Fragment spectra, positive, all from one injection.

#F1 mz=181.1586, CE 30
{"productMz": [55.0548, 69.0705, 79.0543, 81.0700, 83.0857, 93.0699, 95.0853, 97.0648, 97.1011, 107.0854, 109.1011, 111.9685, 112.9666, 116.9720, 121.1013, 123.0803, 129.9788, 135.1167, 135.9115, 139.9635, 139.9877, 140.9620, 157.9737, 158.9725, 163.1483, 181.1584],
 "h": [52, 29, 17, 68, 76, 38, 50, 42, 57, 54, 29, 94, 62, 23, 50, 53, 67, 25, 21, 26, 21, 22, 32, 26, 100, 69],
 "label": ["C4H7+ loss of C8H14O", "C5H9+ loss of C7H12O", "C6H7+ loss of C6H14O", "C6H9+ loss of C6H12O", "C6H11+ loss of C6H10O", "C7H9+ loss of C5H12O", "C7H11+ loss of C5H10O", "C6H9O+ loss of C6H12", "C7H13+ loss of C5H8O", "C8H11+ loss of C4H10O", "C8H13+ loss of C4H8O", "", "", "", "C9H13+ loss of C3H8O", "C8H11O+ loss of C4H10", "", "C10H15+ loss of C2H6O", "", "", "", "", "", "", "C12H19+ loss of H2O", "precursor"]}
Interpretation: The ion is C12H21O+. Estimated probability 1.00. Observed at 12.5 min.

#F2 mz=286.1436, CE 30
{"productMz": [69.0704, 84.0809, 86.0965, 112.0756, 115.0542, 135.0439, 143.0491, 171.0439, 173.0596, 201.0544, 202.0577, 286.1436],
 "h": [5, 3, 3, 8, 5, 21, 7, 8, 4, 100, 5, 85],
 "label": ["C5H9+", "C5H10N+ tetrahydropyridinium (piperidine type)", "C5H12N+ (*N1CCCCC1)", "C6H10NO+ (*C(=O)N1CCCCC1)", "C9H7+ loss of C8H13NO3", "C8H7O2+ loss of C9H13NO", "C10H7O+ loss of C7H13NO2", "C11H7O2+ loss of C6H13NO", "C11H9O2+ (*C=CC=Cc1ccc2c(c1)OCO2)", "C12H9O3+ (*C(=O)C=CC=Cc1ccc2c(c1)OCO2)", "", "precursor"]}
Interpretation: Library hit: Piperine; C17H19NO3; [M+H]+; O=C(C=CC=Cc1ccc2c(c1)OCO2)N1CCCCC1. Class: Alkaloids and derivatives. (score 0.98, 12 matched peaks). Observed at 12.5 min.

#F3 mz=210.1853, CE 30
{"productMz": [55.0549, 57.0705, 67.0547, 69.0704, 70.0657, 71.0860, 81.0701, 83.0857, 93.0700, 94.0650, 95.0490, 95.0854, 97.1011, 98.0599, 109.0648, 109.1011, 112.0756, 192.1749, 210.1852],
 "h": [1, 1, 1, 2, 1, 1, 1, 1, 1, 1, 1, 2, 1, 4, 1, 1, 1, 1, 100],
 "label": ["C4H7+ loss of C9H17NO", "C4H9+ loss of C9H15NO", "C5H7+ loss of C8H17NO", "C5H9+ loss of C8H15NO", "C4H8N+ loss of C9H16O", "C5H11+ loss of C8H13NO", "C6H9+ loss of C7H15NO", "C6H11+ loss of C7H13NO", "C7H9+ loss of C6H15NO", "C6H8N+ loss of C7H16O", "C6H7O+ loss of C7H17N", "C7H11+ loss of C6H13NO", "C7H13+ loss of C6H11NO", "C5H8NO+ loss of C8H16", "C7H9O+ loss of C6H15N", "C8H13+ loss of C5H11NO", "C6H10NO+ loss of C7H14", "C13H22N+ loss of H2O", "precursor"]}
Interpretation: C13H24NO+; most likely C13H23NO as [M+H]+. No structure assigned. Estimated probability 0.71. Observed at 12.2 min.

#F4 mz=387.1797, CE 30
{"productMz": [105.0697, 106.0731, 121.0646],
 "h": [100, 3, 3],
 "label": ["C8H9+", "", ""]}
Interpretation: The ion is C22H27O6+. Estimated probability 0.99. Observed at 12.3 min.

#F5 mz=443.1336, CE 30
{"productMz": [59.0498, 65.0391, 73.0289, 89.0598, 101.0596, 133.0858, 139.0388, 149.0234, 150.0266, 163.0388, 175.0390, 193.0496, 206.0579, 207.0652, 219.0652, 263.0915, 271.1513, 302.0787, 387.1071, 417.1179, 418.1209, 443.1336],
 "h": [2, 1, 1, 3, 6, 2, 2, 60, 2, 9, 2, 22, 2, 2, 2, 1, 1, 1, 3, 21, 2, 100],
 "label": ["", "", "", "C4H9O2+", "C5H9O2+", "", "", "C8H5O3+", "", "C9H7O3+", "", "C10H9O4+", "", "", "", "", "", "", "C20H19O8+ loss of C3H4O", "C21H21O9+ loss of C2H2", "", "precursor"]}
Interpretation: The ion is C23H23O9+. Another ion of the same compound would help confirm this. Estimated probability 0.97. Observed at 12.2 min.

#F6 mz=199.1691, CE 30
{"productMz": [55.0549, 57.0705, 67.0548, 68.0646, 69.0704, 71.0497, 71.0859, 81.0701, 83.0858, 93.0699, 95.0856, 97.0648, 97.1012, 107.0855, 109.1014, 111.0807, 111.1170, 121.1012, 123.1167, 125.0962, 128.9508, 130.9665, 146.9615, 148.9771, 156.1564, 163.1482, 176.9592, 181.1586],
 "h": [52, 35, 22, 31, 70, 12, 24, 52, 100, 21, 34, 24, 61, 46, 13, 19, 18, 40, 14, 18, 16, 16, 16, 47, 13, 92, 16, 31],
 "label": ["C4H7+ loss of C8H16O2", "C4H9+ loss of C8H14O2", "C5H7+ loss of C7H16O2", "", "C5H9+ loss of C7H14O2", "C4H7O+ loss of C8H16O", "C5H11+ loss of C7H12O2", "C6H9+ loss of C6H14O2", "C6H11+ loss of C6H12O2", "C7H9+ loss of C5H14O2", "C7H11+ loss of C5H12O2", "C6H9O+ loss of C6H14O", "C7H13+ loss of C5H10O2", "C8H11+ loss of C4H12O2", "C8H13+ loss of C4H10O2", "C7H11O+ loss of C5H12O", "C8H15+ loss of C4H8O2", "C9H13+ loss of C3H10O2", "C9H15+ loss of C3H8O2", "C8H13O+ loss of C4H10O", "", "", "", "", "", "C12H19+ loss of 2 H2O", "", "C12H21O+ loss of H2O"]}
Interpretation: The ion is C12H23O2+. Estimated probability 1.00. Observed at 12.5 min.
Possible structures (probability): 5-Dodecanolide, CCCCCCCC1CCCC(=O)O1 as [M+H]+ (0.30) | 3-hydroxylauric acid, CCCCCCCCCC(O)CC(=O)O as [M+H-H2O]+ (0.03) | none of these (0.67)

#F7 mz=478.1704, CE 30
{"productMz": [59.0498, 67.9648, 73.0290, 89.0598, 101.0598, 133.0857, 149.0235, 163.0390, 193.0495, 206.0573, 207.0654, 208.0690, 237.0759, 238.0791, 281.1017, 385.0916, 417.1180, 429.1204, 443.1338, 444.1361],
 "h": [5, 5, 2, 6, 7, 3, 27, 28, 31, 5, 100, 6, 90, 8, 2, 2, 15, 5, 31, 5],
 "label": ["C3H7O+", "", "", "C4H9O2+", "C5H9O2+", "", "C8H5O3+", "C9H7O3+", "C10H9O4+", "", "C11H11O4+", "", "C12H13O5+", "", "", "", "C21H21O9+ loss of C2H7NO", "", "C23H23O9+ loss of H2O + NH3", ""]}
Interpretation: C23H28NO10+; most likely C23H24O10 as [M+NH4]+. No structure assigned. Likely class: Carboxylic acids and derivatives. Estimated probability 0.97. Observed at 12.2 min.

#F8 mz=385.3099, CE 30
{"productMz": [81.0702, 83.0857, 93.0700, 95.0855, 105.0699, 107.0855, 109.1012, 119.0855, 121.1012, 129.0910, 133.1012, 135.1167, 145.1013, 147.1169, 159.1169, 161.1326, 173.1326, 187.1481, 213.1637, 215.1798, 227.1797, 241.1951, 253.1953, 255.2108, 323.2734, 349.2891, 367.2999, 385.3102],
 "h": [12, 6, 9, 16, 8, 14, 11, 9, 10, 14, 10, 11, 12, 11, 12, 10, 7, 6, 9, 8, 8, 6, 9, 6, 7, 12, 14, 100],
 "label": ["C6H9+", "C6H11+", "C7H9+", "C7H11+", "C8H9+", "C8H11+", "C8H13+", "C9H11+", "C9H13+", "C7H13O2+", "", "C10H15+", "C11H13+", "C11H15+", "C12H15+", "C12H17+", "C13H17+", "C14H19+ loss of C12H22O2", "C16H21+ loss of C10H20O2", "C16H23+ loss of C10H18O2", "C17H23+ loss of C9H18O2", "C18H25+ loss of C8H16O2", "C19H25+ loss of C7H16O2", "C19H27+ loss of C7H14O2", "C24H35+ loss of C2H6O2", "C26H37+ loss of 2 H2O", "C26H39O+ loss of H2O", "precursor"]}
Interpretation: The ion is C26H41O2+. Likely class: Steroids and steroid derivatives. Estimated probability 1.00. Observed at 12.1 min.

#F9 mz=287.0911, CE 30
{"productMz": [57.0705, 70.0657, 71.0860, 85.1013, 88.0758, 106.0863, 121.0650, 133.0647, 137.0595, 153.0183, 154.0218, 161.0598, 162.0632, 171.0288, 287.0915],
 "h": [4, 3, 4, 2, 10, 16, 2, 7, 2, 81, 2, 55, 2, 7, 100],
 "label": ["", "", "", "", "", "", "C8H9O+ loss of C8H6O4", "C9H9O+ loss of C7H6O4", "C8H9O2+ loss of C8H6O3", "C7H5O4+ loss of C9H10O", "", "C10H9O2+ loss of C6H6O3", "", "C7H7O5+ loss of C9H8", "precursor"]}
Interpretation: Neutral formula C16H14O5 ([M+H]+); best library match isosakuranetin, SMILES COc1ccc(C2CC(=O)c3c(O)cc(O)cc3O2)cc1. (Phenylpropanoids and polyketides / Flavonoids). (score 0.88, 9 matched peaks). Observed at 12.2 min.

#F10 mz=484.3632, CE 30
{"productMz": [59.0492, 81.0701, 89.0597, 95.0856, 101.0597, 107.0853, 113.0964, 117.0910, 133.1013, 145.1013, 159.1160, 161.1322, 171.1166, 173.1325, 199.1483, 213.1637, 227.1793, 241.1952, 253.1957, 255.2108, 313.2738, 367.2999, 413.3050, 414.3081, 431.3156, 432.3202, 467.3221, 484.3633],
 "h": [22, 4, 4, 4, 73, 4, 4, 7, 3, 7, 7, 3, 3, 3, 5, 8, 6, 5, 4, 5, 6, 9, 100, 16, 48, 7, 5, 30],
 "label": ["C3H7O+", "", "", "", "C5H9O2+", "C8H11+", "C7H13O+", "C6H13O2+", "", "C11H13+", "C12H15+", "", "", "", "C15H19+", "C16H21+", "C17H23+", "C18H25+", "C19H25+", "C19H27+", "C19H37O3+ loss of C8H13NO3", "C26H39O+ loss of CH11NO5", "C27H41O3+ loss of H9NO3", "", "C27H43O4+ loss of 2 H2O + NH3", "", "", "precursor"]}
Interpretation: C27H50NO6+; most likely C27H46O6 as [M+NH4]+. No structure assigned. Likely class: Steroids and steroid derivatives. Estimated probability 0.95. Observed at 12.6 min.
Possible structures for C27H46O6 [M+NH4]+ (probability): CC(CCC(O)C(C)C(=O)O)C1CCC2C3C(O)CC4CC(O)CCC4(C)C3CC(O)C12C (0.13) | CC(CCCC(C)(O)C(=O)O)C1CCC2C3C(O)CC4CC(O)CCC4(C)C3CC(O)C12C (0.11) | CC(CCC(O)C(C)C(=O)O)C1C(O)CC2C3C(O)CC4CC(O)CCC4(C)C3CCC21C (0.03) | none of these (0.73)

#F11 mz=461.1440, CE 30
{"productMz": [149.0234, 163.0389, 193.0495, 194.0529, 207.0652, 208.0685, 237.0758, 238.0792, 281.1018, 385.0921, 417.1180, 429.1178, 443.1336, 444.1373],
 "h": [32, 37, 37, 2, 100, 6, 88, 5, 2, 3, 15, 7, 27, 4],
 "label": ["C8H5O3+", "C9H7O3+", "C10H9O4+", "", "C11H11O4+", "", "C12H13O5+", "", "", "", "C21H21O9+ loss of C2H4O", "C22H21O9+ loss of CH4O", "C23H23O9+ loss of H2O", ""]}
Interpretation: C23H25O10+; most likely C23H24O10 as [M+H]+. No structure assigned. Likely class: Carboxylic acids and derivatives. Estimated probability 0.99. Observed at 12.2 min.
Possible structures for C23H24O10 [M+H]+ (probability): COC(=O)c1ccc(C(=O)OCCOCCOC(=O)c2ccc(C(=O)OCCO)cc2)cc1 (in silico) (0.12) | COCCOC(=O)c1ccc(C(=O)OCCOC(=O)c2ccc(C(=O)OCCO)cc2)cc1 (0.04) | none of these (0.84)

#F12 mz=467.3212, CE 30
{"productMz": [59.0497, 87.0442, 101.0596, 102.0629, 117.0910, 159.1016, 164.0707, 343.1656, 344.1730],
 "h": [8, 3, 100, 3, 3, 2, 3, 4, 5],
 "label": ["C3H7O+", "", "C5H9O2+", "", "", "", "", "", ""]}
Interpretation: C23H47O9+; most likely C23H46O9 as [M+H]+. No structure assigned. Estimated probability 0.94. Observed at 12.5 min.
Possible structures for C23H46O9 [M+H]+ (probability): CC(=O)OC(C)COC(C)COC(C)COC(C)COC(C)COC(C)COC(C)CO (in silico) (0.10) | CC(=O)OCC(C)OCC(C)OCC(C)OCC(C)OCC(C)OCC(C)OCC(C)O (in silico) (0.04) | none of these (0.86)

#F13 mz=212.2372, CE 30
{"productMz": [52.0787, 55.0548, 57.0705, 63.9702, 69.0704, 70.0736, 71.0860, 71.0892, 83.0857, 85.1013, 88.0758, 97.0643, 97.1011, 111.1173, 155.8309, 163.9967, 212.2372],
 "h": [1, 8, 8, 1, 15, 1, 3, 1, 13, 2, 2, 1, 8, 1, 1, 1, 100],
 "label": ["", "C4H7+ loss of C10H23N", "C4H9+ loss of C10H21N", "", "C5H9+ loss of C9H21N", "", "C5H11+ loss of C9H19N", "", "C6H11+ loss of C8H19N", "C6H13+ loss of C8H17N", "", "", "C7H13+ loss of C7H17N", "C8H15+ loss of C6H15N", "", "", "precursor"]}
Interpretation: The ion is C14H30N+. Estimated probability 1.00. Observed at 12.2 min.

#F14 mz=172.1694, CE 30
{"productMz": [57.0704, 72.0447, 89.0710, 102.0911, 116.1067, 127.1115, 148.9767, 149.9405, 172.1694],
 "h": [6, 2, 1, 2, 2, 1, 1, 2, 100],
 "label": ["C4H9+ loss of C6H13NO", "C3H6NO+ loss of C7H16", "", "C5H12NO+ loss of C5H10", "C6H14NO+ loss of C4H8", "C8H15O+ loss of C2H7N", "", "", "precursor"]}
Interpretation: C10H22NO+; most likely C10H21NO as [M+H]+. No structure assigned. Estimated probability 0.99. Observed at 12.3 min.
Possible structures for C10H21NO [M+H]+ (probability): N,N-Dimethyloctanamide, CCCCCCCC(=O)N(C)C (0.18) | none of these (0.82)

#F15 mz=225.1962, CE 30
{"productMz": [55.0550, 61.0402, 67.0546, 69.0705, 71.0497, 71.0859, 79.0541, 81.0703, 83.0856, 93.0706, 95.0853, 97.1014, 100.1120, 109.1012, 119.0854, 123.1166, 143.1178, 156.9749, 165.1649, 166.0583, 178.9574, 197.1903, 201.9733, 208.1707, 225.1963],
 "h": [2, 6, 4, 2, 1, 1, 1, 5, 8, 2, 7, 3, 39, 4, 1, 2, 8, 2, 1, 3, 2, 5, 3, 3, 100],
 "label": ["C4H7+ loss of C9H18N2O", "", "C5H7+ loss of C8H18N2O", "C5H9+ loss of C8H16N2O", "", "", "", "C6H9+ loss of C7H16N2O", "C6H11+ loss of C7H14N2O", "C7H9+ loss of C6H16N2O", "C7H11+ loss of C6H14N2O", "C7H13+ loss of C6H12N2O", "C6H14N+ loss of C7H11NO", "C8H13+ loss of C5H12N2O", "", "C9H15+ loss of C4H10N2O", "C7H15N2O+ loss of C6H10", "", "", "", "", "", "", "", "precursor"]}
Interpretation: C13H25N2O+; most likely C13H24N2O as [M+H]+. No structure assigned. Estimated probability 0.97. Observed at 12.1 min.

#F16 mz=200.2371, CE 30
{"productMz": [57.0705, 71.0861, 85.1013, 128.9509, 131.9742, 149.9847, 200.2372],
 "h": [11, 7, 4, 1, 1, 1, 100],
 "label": ["C4H9+ loss of C9H21N", "C5H11+ loss of C8H19N", "C6H13+ loss of C7H17N", "", "", "", "precursor"]}
Interpretation: The ion is C13H30N+. Likely class: Organonitrogen compounds. Estimated probability 1.00. Observed at 12.2 min.

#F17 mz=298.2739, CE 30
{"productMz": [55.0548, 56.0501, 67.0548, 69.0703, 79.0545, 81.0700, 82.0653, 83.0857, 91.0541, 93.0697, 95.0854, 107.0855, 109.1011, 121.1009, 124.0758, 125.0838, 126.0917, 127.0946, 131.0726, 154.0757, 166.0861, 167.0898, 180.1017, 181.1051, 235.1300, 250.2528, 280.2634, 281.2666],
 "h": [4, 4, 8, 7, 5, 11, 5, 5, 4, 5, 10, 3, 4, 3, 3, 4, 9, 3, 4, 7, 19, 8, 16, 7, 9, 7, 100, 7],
 "label": ["C4H7+", "", "C5H7+", "C5H9+", "C6H7+", "C6H9+", "C5H8N+", "C6H11+", "", "C7H9+", "C7H11+", "", "C8H13+ loss of C10H23NO2", "", "", "", "C7H12NO+ loss of C11H24O", "", "", "", "", "", "", "", "", "C17H32N+ loss of CH4O2", "C18H34NO+ loss of H2O", ""]}
Interpretation: The ion is C18H36NO2+. Estimated probability 0.96. Observed at 12.5 min.
Possible structures for C18H35NO2 [M+H]+ (probability): Cassine, CC(=O)CCCCCCCCCCC1CCC(O)C(C)N1 (0.14) | Lepadin D, CCCC(O)CCCCC1CCCC2NC(C)C(O)CC12 (0.05) | CC(=O)C(C)CCCCCCCCC1CCC(O)C(C)N1 (0.04) | none of these (0.77)

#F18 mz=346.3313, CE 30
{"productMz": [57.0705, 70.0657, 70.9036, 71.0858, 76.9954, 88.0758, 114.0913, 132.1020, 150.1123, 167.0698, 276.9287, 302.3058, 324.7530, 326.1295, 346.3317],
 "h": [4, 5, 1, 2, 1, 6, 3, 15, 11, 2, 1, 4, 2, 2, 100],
 "label": ["C4H9+", "C4H8N+", "", "C5H11+", "", "C4H10NO+", "C6H12NO+", "C6H14NO2+", "C6H16NO3+ loss of C14H28", "", "", "C18H40NO2+ loss of C2H4O", "", "", "precursor"]}
Interpretation: The ion is C20H44NO3+. Likely class: Organonitrogen compounds. Estimated probability 1.00. Observed at 12.5 min.

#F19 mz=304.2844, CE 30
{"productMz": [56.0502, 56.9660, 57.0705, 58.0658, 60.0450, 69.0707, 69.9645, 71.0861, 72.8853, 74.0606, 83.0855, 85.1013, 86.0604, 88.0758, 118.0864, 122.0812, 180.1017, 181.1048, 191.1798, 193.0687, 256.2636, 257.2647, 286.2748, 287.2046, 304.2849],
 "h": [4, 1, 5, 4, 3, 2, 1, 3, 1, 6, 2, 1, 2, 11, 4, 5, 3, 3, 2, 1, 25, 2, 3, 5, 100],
 "label": ["C3H6N+", "", "C4H9+", "C3H8N+", "C2H6NO+", "C5H9+", "", "C5H11+", "", "C3H8NO+", "C6H11+", "C6H13+", "C4H8NO+", "C4H10NO+", "C5H12NO2+ loss of C12H26O", "C4H12NO3+ loss of C13H26", "", "", "C14H23+ loss of C3H15NO3", "", "C16H34NO+ loss of CH4O2", "", "C17H36NO2+ loss of H2O", "", "precursor"]}
Interpretation: The ion is C17H38NO3+. Likely class: Organonitrogen compounds. Estimated probability 0.98. Observed at 12.4 min.

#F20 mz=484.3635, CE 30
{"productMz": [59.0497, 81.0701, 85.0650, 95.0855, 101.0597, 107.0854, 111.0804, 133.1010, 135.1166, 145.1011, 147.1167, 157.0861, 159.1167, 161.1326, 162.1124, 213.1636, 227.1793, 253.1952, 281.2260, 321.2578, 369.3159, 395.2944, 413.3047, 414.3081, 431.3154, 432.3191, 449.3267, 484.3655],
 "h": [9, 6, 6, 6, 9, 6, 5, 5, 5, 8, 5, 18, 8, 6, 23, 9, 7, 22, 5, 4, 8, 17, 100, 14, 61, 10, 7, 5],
 "label": ["C3H7O+", "C6H9+", "C5H9O+", "C7H11+", "C5H9O2+", "C8H11+", "C7H11O+", "", "C10H15+", "C11H13+", "C11H15+", "C8H13O3+", "C12H15+", "C12H17+", "C7H16NO3+", "C16H21+", "C17H23+", "C19H25+", "", "C24H33+ loss of C3H17NO6", "C26H41O+ loss of CH9NO5", "C27H39O2+ loss of H11NO4", "C27H41O3+ loss of H9NO3", "", "C27H43O4+ loss of 2 H2O + NH3", "", "C27H45O5+ loss of H2O + NH3", "precursor"]}
Interpretation: The ion is C27H50NO6+. Likely class: Steroids and steroid derivatives. Estimated probability 0.99. Observed at 12.2 min.

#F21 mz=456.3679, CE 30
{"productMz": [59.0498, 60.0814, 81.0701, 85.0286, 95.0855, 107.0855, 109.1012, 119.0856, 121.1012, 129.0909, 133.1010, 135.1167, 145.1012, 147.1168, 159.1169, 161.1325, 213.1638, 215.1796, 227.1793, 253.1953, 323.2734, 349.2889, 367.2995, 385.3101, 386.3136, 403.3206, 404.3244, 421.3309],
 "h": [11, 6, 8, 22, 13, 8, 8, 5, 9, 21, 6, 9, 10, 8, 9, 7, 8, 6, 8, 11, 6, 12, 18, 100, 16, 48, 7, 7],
 "label": ["C3H7O+", "", "C6H9+", "C4H5O2+", "C7H11+", "C8H11+", "C8H13+", "C9H11+", "C9H13+", "C7H13O2+", "", "C10H15+", "C11H13+", "C11H15+", "C12H15+", "C12H17+", "C16H21+", "C16H23+", "C17H23+", "", "C24H35+ loss of C2H15NO5", "", "C26H39O+ loss of H11NO4", "C26H41O2+ loss of H9NO3", "", "C26H43O3+ loss of 2 H2O + NH3", "", "C26H45O4+ loss of H2O + NH3"]}
Interpretation: The ion is C26H50NO5+. Likely class: Steroids and steroid derivatives. Estimated probability 0.99. Observed at 12.1 min.

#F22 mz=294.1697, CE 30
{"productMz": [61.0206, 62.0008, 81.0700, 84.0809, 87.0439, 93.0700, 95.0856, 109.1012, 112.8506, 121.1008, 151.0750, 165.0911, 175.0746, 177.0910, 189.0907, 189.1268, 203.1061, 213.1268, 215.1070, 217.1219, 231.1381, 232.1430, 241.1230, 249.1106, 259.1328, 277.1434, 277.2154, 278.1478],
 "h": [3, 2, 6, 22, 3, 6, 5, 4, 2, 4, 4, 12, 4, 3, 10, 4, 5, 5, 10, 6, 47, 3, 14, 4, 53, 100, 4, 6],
 "label": ["", "", "C6H9+", "", "", "C7H9+", "C7H11+ loss of C9H13NO4", "", "", "", "", "C10H13O2+ loss of C6H11NO2", "", "", "C12H13O2+ loss of C4H11NO2", "", "C13H15O2+ loss of C3H9NO2", "C15H17O+ loss of CH7NO3", "C14H15O2+ loss of C2H9NO2", "C14H17O2+ loss of C2H7NO2", "C15H19O2+ loss of CH5NO2", "", "C16H17O2+ loss of 2 H2O + NH3", "", "C16H19O3+ loss of H2O + NH3", "C16H21O4+ loss of NH3", "", ""]}
Interpretation: The ion is C16H24NO4+. Estimated probability 1.00. Observed at 12.5 min.

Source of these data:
MS platform: Thermo Scientific Q Exactive Plus
